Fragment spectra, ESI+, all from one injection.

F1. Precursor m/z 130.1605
57.0707 (8, C4H9+ loss of C4H11N), 61.9694 (1), 74.0243 (15), 74.0971 (10, C4H12N+ loss of C4H8), 77.9995 (5), 84.0452 (4), 84.0815 (5), 84.0894 (2), 85.0655 (3), 87.0047 (19), 88.1128 (45, C5H14N+ loss of C3H6), 89.9406 (3), 103.0548 (2), 112.0769 (1), 113.9503 (2), 113.9648 (4), 130.1602 (100, C8H20N+ precursor)
Result: Composition C8H20N+; not identified further. Confidence 1.00. RT = 282 s

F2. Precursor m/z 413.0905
71.0135 (6, C3H3O2+), 81.0707 (5, C6H9+), 97.0291 (32, C5H5O2+), 107.0501 (15, C7H7O+), 113.0242 (38, C5H5O3+), 125.0244 (58, C6H5O3+), 126.0855 (4), 139.0656 (4), 153.0197 (68, C7H5O4+), 163.0402 (22, C9H7O3+), 165.0197 (48, C8H5O4+), 179.0355 (5, C9H7O4+), 183.0305 (15, C8H7O5+), 203.0345 (5, C11H7O4+), 214.9304 (5), 259.0263 (7, C13H7O6+ loss of C8H10O3), 277.0364 (100, C13H9O7+ loss of C8H8O2), 289.0716 (25, C15H13O6+ loss of C6H4O3), 301.0730 (5, C16H13O6+ loss of C5H4O3), 413.0887 (67, C21H17O9+ precursor)
Result: C21H17O9+; most likely C21H16O9 as [M+H]+. No structure assigned. Likely class: Flavonoids. Confidence 0.96. RT = 284 s

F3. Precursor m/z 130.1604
57.0706 (9, C4H9+ loss of C4H11N), 61.9440 (2), 71.9300 (2), 74.0242 (13), 74.0971 (10, C4H12N+ loss of C4H8), 77.9995 (3), 84.0454 (3), 84.0813 (5), 85.0657 (2), 87.0047 (19), 88.1128 (51, C5H14N+ loss of C3H6), 102.0923 (2), 103.0552 (2), 112.0771 (2), 125.1278 (2), 130.1602 (100, C8H20N+ precursor)
Result: Composition C8H20N+; not identified further. Likely class: Organonitrogen compounds. Confidence 1.00. RT = 285 s

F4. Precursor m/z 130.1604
57.0706 (8, C4H9+ loss of C4H11N), 74.0243 (10), 74.0971 (11, C4H12N+ loss of C4H8), 77.9997 (2), 84.0450 (2), 84.0815 (4), 85.0653 (2), 86.0971 (3, C5H12N+ loss of C3H8), 87.0048 (13), 88.1129 (50, C5H14N+ loss of C3H6), 113.9649 (3), 130.1602 (100, C8H20N+ precursor)
Result: Composition C8H20N+; not identified further. Likely class: Organonitrogen compounds. Confidence 1.00. RT = 289 s

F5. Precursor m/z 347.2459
55.0549 (30, C4H7+), 57.0342 (26, C3H5O+), 60.0451 (19), 67.0548 (42, C5H7+), 69.0706 (32, C5H9+), 71.0498 (31, C4H7O+), 79.0549 (30, C6H7+), 81.0705 (56, C6H9+), 83.0861 (19, C6H11+), 91.0552 (32, C7H7+), 93.0706 (54, C7H9+), 95.0863 (43, C7H11+), 97.0657 (31, C6H9O+), 99.0816 (41, C6H11O+), 105.0708 (39, C8H9+), 107.0865 (38, C8H11+), 109.0657 (45, C7H9O+), 109.1020 (19, C8H13+), 119.0864 (24, C9H11+), 121.1022 (25, C9H13+), 123.0814 (42, C8H11O+), 127.0763 (22, C7H11O2+), 133.1022 (27, C10H13+), 145.1026 (16, C11H13+), 147.1182 (21, C11H15+), 275.2030 (73, C18H27O2+ loss of H8O4), 293.2130 (100, C18H29O3+ loss of 3 H2O), 311.2237 (32, C18H31O4+ loss of 2 H2O)
Result: Composition C18H35O6+; not identified further. Another ion of the same compound would help confirm this. Confidence 0.93. RT = 300 s

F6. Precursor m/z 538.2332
55.0549 (3), 57.0342 (9, C3H5O+), 69.0341 (7, C4H5O+), 71.0498 (59, C4H7O+), 79.0550 (4), 81.0341 (4, C5H5O+), 83.0497 (11, C5H7O+), 85.0292 (60, C4H5O2+), 91.0551 (8, C7H7+), 97.0291 (15, C5H5O2+), 97.0654 (4), 99.0448 (5, C5H7O2+), 105.0344 (100, C7H5O+), 107.0863 (3), 111.0449 (7, C6H7O2+), 119.0866 (4), 123.0452 (7, C7H7O2+), 127.0402 (5, C6H7O3+), 129.0559 (24, C6H9O3+), 137.0612 (5, C8H9O2+), 145.0510 (6, C6H9O4+), 147.0664 (11, C6H11O4+), 148.0053 (7), 149.1754 (3), 231.0676 (3), 249.0777 (10, C13H13O5+), 267.0886 (76, C13H15O6+), 505.8048 (3)
Result: C26H36NO11+; most likely C26H32O11 as [M+NH4]+. No structure assigned. Confidence 0.99. RT = 304 s

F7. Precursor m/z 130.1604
57.0706 (7, C4H9+ loss of C4H11N), 63.0512 (2), 74.0243 (15), 74.0970 (10, C4H12N+ loss of C4H8), 77.9994 (5), 84.0816 (4), 85.0658 (2), 87.0049 (17), 88.1128 (57, C5H14N+ loss of C3H6), 103.0548 (4), 107.0449 (2), 113.9117 (2), 113.9649 (4), 130.1602 (100, C8H20N+ precursor)
Result: Composition C8H20N+; not identified further. Likely class: Organonitrogen compounds. Confidence 1.00. RT = 306 s

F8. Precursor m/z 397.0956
55.0550 (3), 71.0135 (4), 81.0706 (4, C6H9+), 95.0861 (4), 97.0292 (26, C5H5O2+), 107.0500 (5, C7H7O+), 113.0244 (38, C5H5O3+), 119.0500 (7, C8H7O+), 125.0243 (54, C6H5O3+), 137.0616 (4), 147.0454 (29, C9H7O2+), 153.0195 (75, C7H5O4+), 163.0636 (4), 165.0199 (64, C8H5O4+), 167.0353 (6, C8H7O4+), 179.0353 (4), 183.0310 (16, C8H7O5+), 271.1228 (6), 272.1298 (26), 273.0780 (29, C15H13O5+ loss of C6H4O3), 273.1332 (5), 277.0365 (100, C13H9O7+ loss of C8H8O), 285.0783 (14, C16H13O5+ loss of C5H4O3), 397.0939 (80, C21H17O8+ precursor)
Result: C21H17O8+; most likely C21H16O8 as [M+H]+. No structure assigned. Likely class: Flavonoids. Confidence 0.97. RT = 308 s

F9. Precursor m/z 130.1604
57.0706 (8, C4H9+ loss of C4H11N), 74.0243 (11), 74.0970 (10, C4H12N+ loss of C4H8), 77.9994 (6), 84.0451 (4), 84.0815 (3), 85.0653 (3), 86.0969 (2, C5H12N+ loss of C3H8), 87.0049 (19), 88.1128 (46, C5H14N+ loss of C3H6), 89.9404 (2), 113.9646 (4), 130.1602 (100, C8H20N+ precursor)
Result: Composition C8H20N+; not identified further. Likely class: Organonitrogen compounds. Confidence 1.00. RT = 311 s

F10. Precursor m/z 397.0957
67.0551 (4), 81.0342 (3), 81.0705 (5, C6H9+), 91.0549 (5, C7H7+), 93.0707 (5, C7H9+), 95.0865 (5), 97.0293 (26, C5H5O2+), 99.0452 (4), 105.0706 (4), 107.0499 (5, C7H7O+), 113.0242 (31, C5H5O3+), 119.0495 (7, C8H7O+), 121.0299 (4), 125.0245 (46, C6H5O3+), 147.0453 (24, C9H7O2+), 153.0196 (64, C7H5O4+), 165.0195 (62, C8H5O4+), 165.9412 (3), 167.0354 (7, C8H7O4+), 179.0357 (5, C9H7O4+), 183.0305 (16, C8H7O5+), 191.0357 (5, C10H7O4+), 267.1176 (4), 272.1299 (25), 273.0770 (40, C15H13O5+ loss of C6H4O3), 277.0366 (100, C13H9O7+ loss of C8H8O), 285.0784 (14, C16H13O5+ loss of C5H4O3), 397.0948 (81, C21H17O8+ precursor)
Result: C21H17O8+; most likely C21H16O8 as [M+H]+. No structure assigned. Likely class: Flavonoids. Confidence 0.97. RT = 312 s

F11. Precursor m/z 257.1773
55.0187 (14, C3H3O+), 55.0550 (13, C4H7+), 67.0549 (24, C5H7+ loss of C9H18O4), 71.0863 (22, C5H11+ loss of C9H14O4), 79.0550 (27, C6H7+ loss of C8H18O4), 81.0705 (17, C6H9+ loss of C8H16O4), 83.0499 (10, C5H7O+ loss of C9H18O3), 91.0553 (10, C7H7+ loss of C7H18O4), 93.0708 (11, C7H9+ loss of C7H16O4), 95.0865 (29, C7H11+ loss of C7H14O4), 97.0657 (66, C6H9O+ loss of C8H16O3), 99.0812 (19, C6H11O+ loss of C8H14O3), 105.0706 (11, C8H9+ loss of C6H16O4), 109.1023 (9, C8H13+ loss of C6H12O4), 113.0608 (30, C6H9O2+ loss of C8H16O2), 119.0866 (20, C9H11+ loss of C5H14O4), 123.0816 (22, C8H11O+ loss of C6H14O3), 125.0610 (24, C7H9O2+ loss of C7H16O2), 127.1131 (21, C8H15O+ loss of C6H10O3), 133.1026 (8, C10H13+ loss of C4H12O4), 137.0973 (10, C9H13O+ loss of C5H12O3), 161.1340 (11, C12H17+ loss of C2H8O4), 175.1500 (12, C13H19+ loss of CH6O4), 193.1602 (100, C13H21O+ loss of CH2O2 + H2O), 211.0765 (14), 221.1554 (94, C14H21O2+ loss of 2 H2O), 239.0732 (9), 239.1664 (45, C14H23O3+ loss of H2O)
Result: C14H25O4+; most likely C14H24O4 as [M+H]+. No structure assigned. Confidence 0.93. RT = 313 s

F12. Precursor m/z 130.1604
57.0706 (10, C4H9+ loss of C4H11N), 60.0761 (1), 74.0242 (12), 74.0970 (12, C4H12N+ loss of C4H8), 77.9995 (2), 84.0451 (6), 84.0815 (6), 85.0654 (2), 87.0048 (16), 88.1128 (57, C5H14N+ loss of C3H6), 113.9647 (3), 130.1602 (100, C8H20N+ precursor)
Result: Composition C8H20N+; not identified further. Likely class: Organonitrogen compounds. Confidence 1.00. RT = 320 s

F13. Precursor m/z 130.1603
57.0705 (8, C4H9+ loss of C4H11N), 69.0155 (2), 73.9103 (2), 74.0244 (9), 74.0970 (11, C4H12N+ loss of C4H8), 77.9995 (3), 84.0816 (4), 85.0654 (3), 85.9853 (1), 87.0047 (14), 88.1128 (53, C5H14N+ loss of C3H6), 97.0659 (2), 99.0068 (2), 103.0548 (2), 130.1603 (100, C8H20N+ precursor)
Result: Composition C8H20N+; not identified further. Likely class: Organonitrogen compounds. Confidence 1.00. RT = 329 s

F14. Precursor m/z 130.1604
57.0706 (9, C4H9+ loss of C4H11N), 60.9260 (1), 61.0270 (1), 71.9297 (1), 74.0242 (11), 74.0970 (12, C4H12N+ loss of C4H8), 77.9995 (5), 84.0452 (3), 84.0814 (4), 87.0049 (17), 88.1128 (54, C5H14N+ loss of C3H6), 113.9641 (2), 130.1602 (100, C8H20N+ precursor)
Result: Composition C8H20N+; not identified further. Confidence 1.00. RT = 337 s

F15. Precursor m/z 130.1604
57.0707 (9, C4H9+ loss of C4H11N), 74.0244 (15), 74.0971 (10, C4H12N+ loss of C4H8), 77.9993 (6), 84.0452 (3), 84.0816 (4), 86.0973 (2, C5H12N+ loss of C3H8), 87.0048 (20), 88.1128 (53, C5H14N+ loss of C3H6), 113.9644 (4), 124.0899 (2), 130.1602 (100, C8H20N+ precursor)
Result: Composition C8H20N+; not identified further. Likely class: Organonitrogen compounds. Confidence 1.00. RT = 341 s

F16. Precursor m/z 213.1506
55.0550 (17, C4H7+ loss of C8H14O3), 57.0342 (11, C3H5O+ loss of C9H16O2), 57.0706 (6, C4H9+ loss of C8H12O3), 67.0549 (57, C5H7+ loss of C7H14O3), 69.0704 (30, C5H9+ loss of C7H12O3), 79.0548 (36, C6H7+ loss of C6H14O3), 81.0706 (100, C6H9+ loss of C6H12O3), 83.0499 (14, C5H7O+ loss of C7H14O2), 83.0863 (28, C6H11+ loss of C6H10O3), 88.0764 (25), 91.0550 (19, C7H7+ loss of C5H14O3), 93.0708 (44, C7H9+ loss of C5H12O3), 95.0862 (36, C7H11+ loss of C5H10O3), 97.0655 (16, C6H9O+ loss of C6H12O2), 105.0709 (9, C8H9+ loss of C4H12O3), 107.0866 (35, C8H11+ loss of C4H10O3), 109.0658 (13, C7H9O+ loss of C5H12O2), 109.1023 (14, C8H13+ loss of C4H8O3), 111.0814 (16, C7H11O+ loss of C5H10O2), 117.0712 (10, C9H9+ loss of C3H12O3), 121.1022 (19, C9H13+ loss of C3H8O3), 131.0868 (8, C10H11+ loss of C2H10O3), 133.1022 (17, C10H13+ loss of C2H8O3), 135.1181 (23, C10H15+ loss of C2H6O3), 149.1337 (26, C11H17+ loss of CH2O2 + H2O), 159.1183 (19, C12H15+ loss of 3 H2O), 177.1275 (9, C12H17O+ loss of 2 H2O), 195.1398 (19, C12H19O2+ loss of H2O)
Result: Composition C12H21O3+; not identified further. Confidence 1.00. RT = 343 s

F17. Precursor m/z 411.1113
55.0551 (6, C4H7+), 67.0549 (10, C5H7+), 79.0550 (7, C6H7+), 81.0708 (9, C6H9+), 83.0864 (6, C6H11+), 91.0547 (6, C7H7+), 93.0706 (7, C7H9+), 95.0502 (6, C6H7O+), 95.0864 (11, C7H11+), 97.0293 (19, C5H5O2+), 105.0708 (6, C8H9+), 107.0503 (7, C7H7O+), 109.1020 (7), 113.0241 (19, C5H5O3+), 119.0867 (7, C9H11+), 125.0243 (45, C6H5O3+), 147.0456 (16, C9H7O2+), 167.0353 (88, C8H7O4+), 179.0351 (65, C9H7O4+), 190.1447 (6), 193.0511 (6, C10H9O4+), 197.0460 (12, C9H9O5+), 207.1419 (6), 287.0934 (28, C16H15O5+ loss of C6H4O3), 291.0521 (100, C14H11O7+ loss of C8H8O), 295.2279 (6), 299.0953 (8, C17H15O5+ loss of C5H4O3), 411.1107 (47, C22H19O8+ precursor)
Result: C22H19O8+; most likely C22H18O8 as [M+H]+. No structure assigned. Confidence 0.95. RT = 343 s

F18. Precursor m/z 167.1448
59.0499 (9, C3H7O+ loss of C8H12), 67.0547 (20, C5H7+ loss of C6H12O), 69.0703 (6, C5H9+ loss of C6H10O), 81.0704 (15, C6H9+ loss of C5H10O), 83.0863 (13, C6H11+ loss of C5H8O), 84.9603 (40), 85.0654 (100, C5H9O+ loss of C6H10), 93.0708 (8, C7H9+ loss of C4H10O), 95.0864 (8, C7H11+ loss of C4H8O), 107.0864 (23, C8H11+ loss of C3H8O), 109.1020 (10, C8H13+ loss of C3H6O), 121.1023 (15, C9H13+ loss of C2H6O), 123.1179 (70, C9H15+ loss of C2H4O), 149.1340 (16, C11H17+ loss of H2O), 167.1445 (72, C11H19O+ precursor)
Result: Composition C11H19O+; not identified further. Confidence 1.00. RT = 348 s

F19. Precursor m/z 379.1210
67.0548 (5, C5H7+), 79.0549 (3), 81.0705 (6, C6H9+), 93.0706 (3), 95.0500 (3), 95.0865 (6, C7H11+), 99.0088 (2), 105.0707 (3), 107.0501 (21, C7H7O+), 109.1019 (3), 121.0662 (3), 123.0088 (2), 123.1172 (3), 137.0242 (3), 141.0191 (5, C6H5O4+), 147.0451 (8, C9H7O2+), 153.0197 (12, C7H5O4+), 165.0197 (100, C8H5O4+), 183.0303 (28, C8H7O5+ loss of C14H12O), 191.0347 (2), 273.0786 (18, C15H13O5+ loss of C7H6O), 279.2340 (13), 280.2375 (5), 285.0778 (35, C16H13O5+ loss of C6H6O), 297.2454 (9), 298.2480 (3), 349.7291 (2), 379.1202 (26, C22H19O6+ precursor)
Result: C22H19O6+; most likely C22H18O6 as [M+H]+. No structure assigned. Likely class: Diarylheptanoids. Confidence 0.98. RT = 349 s.
Chance of each structure for C22H18O6 [M+H]+: Phelligrin A, O=C1CC(c2ccc(O)cc2)Oc2cc(O)c(Cc3ccccc3O)c(O)c21: 16%; O=C1CC(c2ccc(O)cc2)Oc2c(Cc3ccc(O)cc3)c(O)cc(O)c21: 5%; O=C1CC(c2ccc(O)cc2)Oc2c(Cc3ccccc3O)c(O)cc(O)c21 (in silico): 4%; none of these: 75%

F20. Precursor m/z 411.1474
67.0549 (4), 79.0547 (4), 81.0704 (3), 95.0498 (5, C6H7O+), 95.0859 (3), 105.0704 (2), 107.0501 (100, C7H7O+), 119.0502 (4), 141.0556 (10, C7H9O3+), 149.0247 (3), 153.0562 (4), 163.0400 (2), 165.0556 (3), 167.0354 (8, C8H7O4+), 179.0353 (13, C9H7O4+), 181.0510 (5, C9H9O4+), 193.0517 (22, C10H9O4+), 197.0466 (2), 231.8940 (2), 259.0987 (3), 271.0985 (5, C16H15O4+ loss of C7H8O3), 287.0934 (17, C16H15O5+ loss of C7H8O2), 299.0942 (21, C17H15O5+ loss of C6H8O2), 305.1040 (5, C16H17O6+ loss of C7H6O), 317.1039 (4, C17H17O6+ loss of C6H6O), 375.1273 (3)
Result: C23H23O7+; most likely C23H22O7 as [M+H]+. No structure assigned. Likely class: Diarylheptanoids. Confidence 0.99. RT = 360 s

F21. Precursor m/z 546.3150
55.0550 (8, C4H7+), 67.0550 (8, C5H7+), 79.0550 (7, C6H7+), 81.0705 (16, C6H9+), 93.0710 (6, C7H9+), 95.0863 (11, C7H11+), 97.1019 (7, C7H13+), 99.0810 (7, C6H11O+), 105.0709 (8, C8H9+), 107.0861 (10, C8H11+), 109.1023 (12, C8H13+), 119.0866 (15, C9H11+), 121.1023 (9, C9H13+), 123.1182 (9, C9H15+), 133.1020 (10, C10H13+), 143.0865 (7, C11H11+), 145.1022 (8, C11H13+), 147.1178 (7, C11H15+), 149.0973 (6, C10H13O+), 157.1022 (7, C12H13+), 159.1182 (8, C12H15+), 161.1342 (7), 183.1179 (5, C14H15+), 225.1655 (5), 229.1601 (6), 395.2978 (14), 413.3084 (100, C24H45O3S+ loss of C3H3NO5), 483.3177 (6)
Result: C27H48NO8S+; most likely C27H44O8S as [M+NH4]+. No structure assigned. Likely class: Steroids and steroid derivatives. Confidence 0.95. RT = 376 s

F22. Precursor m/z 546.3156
51.9975 (4), 55.0549 (5, C4H7+), 67.0549 (6, C5H7+), 69.0703 (6, C5H9+), 79.0549 (7, C6H7+), 81.0706 (9, C6H9+), 83.0864 (6, C6H11+), 93.0706 (8, C7H9+), 95.0864 (9, C7H11+), 97.1022 (8, C7H13+), 105.0703 (8, C8H9+), 107.0861 (7, C8H11+), 109.1018 (9, C8H13+), 119.0869 (8, C9H11+), 121.1024 (12, C9H13+), 123.0818 (6, C8H11O+), 133.1023 (9, C10H13+), 145.1029 (10), 159.1177 (13, C12H15+), 224.8993 (5), 225.1643 (5, C17H21+), 246.0815 (6, C10H16NO4S+), 377.8831 (6), 395.2970 (35), 413.3082 (100, C24H45O3S+ loss of C3H3NO5), 448.3492 (6), 466.3556 (46, C27H48NO5+ loss of SO3), 501.3260 (6)
Result: Composition C27H48NO8S+; not identified further. Confidence 0.97. RT = 384 s

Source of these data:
Organism: Mus musculus
Acquired on: Q Exactive
Study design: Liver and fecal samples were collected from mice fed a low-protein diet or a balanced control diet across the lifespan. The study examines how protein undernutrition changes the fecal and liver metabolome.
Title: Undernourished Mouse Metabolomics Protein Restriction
